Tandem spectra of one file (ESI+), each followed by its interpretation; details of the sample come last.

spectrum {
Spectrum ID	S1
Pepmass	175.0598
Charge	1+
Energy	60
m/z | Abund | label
55.018 | 5 | C3H3O+
55.054 | 17 | C4H7+
65.038 | 39 | C5H5+
67.054 | 38 | C5H7+
68.997 | 10 | C3HO2+
69.033 | 24 | C4H5O+
70.065 | 13 | 
77.038 | 9 | C6H5+ (loss of CH6O5)
83.049 | 100 | C5H7O+ (loss of C2H4O4)
85.028 | 20 | C4H5O2+ (loss of C3H6O3)
86.060 | 11 | 
87.063 | 11 | 
93.033 | 23 | C6H5O+ (loss of CH6O4)
95.049 | 70 | C6H7O+ (loss of CH4O4)
97.028 | 20 | C5H5O2+ (loss of C2H6O3)
105.045 | 17 | 
111.044 | 61 | C6H7O2+ (loss of CH2O2 + H2O)
121.028 | 9 | C7H5O2+ (loss of 3 H2O)
129.054 | 10 | C6H9O3+ (loss of CH2O2)
129.074 | 7 | 
139.039 | 22 | C7H7O3+ (loss of 2 H2O)
157.050 | 6 | C7H9O4+ (loss of H2O)
}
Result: Putatively Quinic acid (C7H12O6, [M+H-H2O]+): O=C(O)C1(O)CC(O)C(O)C(O)C1. Eluted at 0.5 min.

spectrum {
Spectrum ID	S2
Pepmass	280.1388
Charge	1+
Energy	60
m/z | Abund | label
55.054 | 17 | C4H7+
56.050 | 11 | 
59.037 | 12 | 
69.033 | 23 | 
72.081 | 100 | C4H10N+
84.081 | 70 | C5H10N+
85.028 | 22 | C4H5O2+
86.096 | 12 | C5H12N+
87.031 | 30 | 
97.028 | 25 | C5H5O2+
102.091 | 12 | C5H12NO+
112.039 | 19 | 
114.091 | 21 | C6H12NO+
118.086 | 36 | C5H12NO2+
127.039 | 16 | 
130.086 | 25 | C6H12NO2+
161.068 | 10 | 
198.112 | 25 | C10H16NO3+ (loss of CH6O4)
216.123 | 97 | C10H18NO4+ (loss of CH2O2 + H2O)
234.134 | 15 | C10H20NO5+ (loss of CH2O2)
244.118 | 81 | C11H18NO5+ (loss of 2 H2O)
262.128 | 100 | C11H20NO6+ (loss of H2O)
}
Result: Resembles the [M+H]+ spectrum of a known compound (CC(C)(C)C(N)C(=O)OCC(=O)C(O)C(O)C(O)CO, m/z 294.1547); the precursor differs by -CH2. That gives C11H21NO7 ([M+H]+). Reads as one CH2 fewer (demethylated form or lower homolog). The scaffold is a hypothesis. Eluted at 0.5 min.

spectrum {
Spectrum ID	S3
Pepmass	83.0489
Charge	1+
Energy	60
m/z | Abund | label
53.039 | 3 | C4H5+ (loss of CH2O)
55.018 | 2 | C3H3O+ (loss of C2H4)
55.054 | 26 | C4H7+ (loss of CO)
83.049 | 100 | C5H7O+ (precursor)
}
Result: Composition C5H7O+; not identified further. Eluted at 0.5 min.

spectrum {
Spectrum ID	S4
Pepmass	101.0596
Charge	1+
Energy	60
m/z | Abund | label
53.039 | 21 | C4H5+ (loss of CH4O2)
55.018 | 9 | C3H3O+ (loss of C2H6O)
55.054 | 100 | C4H7+ (loss of CH2O2)
57.034 | 13 | C3H5O+ (loss of C2H4O)
59.049 | 25 | C3H7O+ (loss of C2H2O)
68.997 | 7 | 
69.033 | 12 | C4H5O+ (loss of CH4O)
71.049 | 38 | C4H7O+ (loss of CH2O)
73.028 | 5 | C3H5O2+ (loss of C2H4)
73.065 | 5 | C4H9O+ (loss of CO)
83.013 | 6 | 
83.049 | 100 | C5H7O+ (loss of H2O)
98.984 | 9 | 
101.060 | 52 | C5H9O2+ (precursor)
}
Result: Likely formula C5H8O2 ([M+H]+, ion C5H9O2+). Likely class: Lactones. Eluted at 0.6 min.
Chance of each structure for C5H8O2 [M+H]+: 5-valerolactone, O=C1CCCCO1 0.46; pent-2-enoic acid, CCC=CC(=O)O 0.09; 4-ethyloxetan-2-one, CCC1CC(=O)O1 0.05; not listed 0.40

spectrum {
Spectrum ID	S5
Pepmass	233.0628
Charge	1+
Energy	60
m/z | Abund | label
55.054 | 3 | C4H7+
55.934 | 15 | 
57.033 | 2 | C3H5O+
69.034 | 7 | C4H5O+
72.081 | 4 | 
72.937 | 10 | 
74.024 | 3 | 
84.044 | 5 | 
85.029 | 3 | C4H5O2+
90.948 | 8 | 
96.882 | 2 | 
98.984 | 16 | 
110.855 | 2 | 
130.050 | 3 | 
133.966 | 4 | 
151.977 | 9 | 
161.961 | 5 | 
172.954 | 3 | 
187.940 | 3 | 
205.951 | 3 | 
215.053 | 37 | C7H12NaO6+ (loss of H2O)
233.063 | 100 | C7H14NaO7+ (precursor)
}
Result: Composition C7H14NaO7+; not identified further. Another ion of the same compound would help confirm this. Eluted at 0.6 min.

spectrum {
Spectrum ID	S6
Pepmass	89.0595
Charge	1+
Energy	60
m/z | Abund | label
53.002 | 15 | 
53.039 | 25 | C4H5+ (loss of 2 H2O)
55.054 | 8 | 
57.034 | 18 | C3H5O+ (loss of CH4O)
59.049 | 16 | C3H7O+ (loss of CH2O)
61.040 | 9 | 
71.013 | 51 | 
71.049 | 100 | C4H7O+ (loss of H2O)
72.044 | 11 | 
72.081 | 14 | 
89.060 | 68 | C4H9O2+ (precursor)
}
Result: Likely formula C4H8O2 ([M+H]+, ion C4H9O2+). Eluted at 0.6 min.
Chance of each structure for C4H8O2 [M+H]+: isobutanoate, CC(C)C(=O)O 0.35; 2-hydroxy-2-methylpropanal, CC(C)(O)C=O 0.06; 1-Hydroxybutan-2-one, CCC(=O)CO 0.05; but-2-ene-1,4-diol, OCC=CCO 0.04; 1,4-Dioxane, C1COCCO1 0.03; not listed 0.47

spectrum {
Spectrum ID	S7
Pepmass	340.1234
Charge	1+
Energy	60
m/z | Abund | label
55.054 | 11 | C4H7+
57.034 | 14 | C3H5O+
67.054 | 10 | C5H7+
69.033 | 19 | C4H5O+
71.013 | 94 | C3H3O2+
71.049 | 8 | C4H7O+
72.081 | 6 | 
79.054 | 5 | C6H7+
81.033 | 7 | C5H5O+
83.049 | 70 | C5H7O+
85.028 | 100 | C4H5O2+
95.049 | 9 | C6H7O+
97.028 | 6 | C5H5O2+
97.065 | 13 | C6H9O+
99.044 | 7 | C5H7O2+
111.044 | 33 | C6H7O2+
113.023 | 12 | C5H5O3+
117.018 | 15 | C4H5O4+
143.070 | 9 | C7H11O3+
157.050 | 42 | C7H9O4+
171.065 | 60 | C8H11O4+
175.060 | 6 | C7H11O5+
}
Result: Ion formula probably C12H22NO10+. Eluted at 0.6 min.

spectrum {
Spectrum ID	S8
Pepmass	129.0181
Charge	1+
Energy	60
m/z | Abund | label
55.054 | 21 | 
57.034 | 25 | C3H5O+ (loss of C2O3)
68.997 | 100 | C3HO2+ (loss of C2H4O2)
69.033 | 55 | 
73.028 | 9 | C3H5O2+ (loss of C2O2)
83.049 | 44 | 
84.081 | 6 | 
85.028 | 24 | C4H5O2+ (loss of CO2)
87.008 | 5 | C3H3O3+ (loss of C2H2O)
111.044 | 12 | 
129.018 | 9 | C5H5O4+ (precursor)
}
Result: Composition C5H5O4+; not identified further. May be an in-source fragment. Eluted at 0.6 min.

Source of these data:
Sample origin: Quercus ilex
Instrument: Thermo Q Exactive Orbitrap
Time: day 12
Method: positive mode
Treatment: combined stress (P. cinnamomi inoculation plus drought)
Material: leaf
Run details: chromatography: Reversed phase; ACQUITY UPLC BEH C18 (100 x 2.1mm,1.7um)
Project: Untargeted metabolomics of Quercus ilex seedlings under drought and Phytophthora cinnamomi inoculation stresses
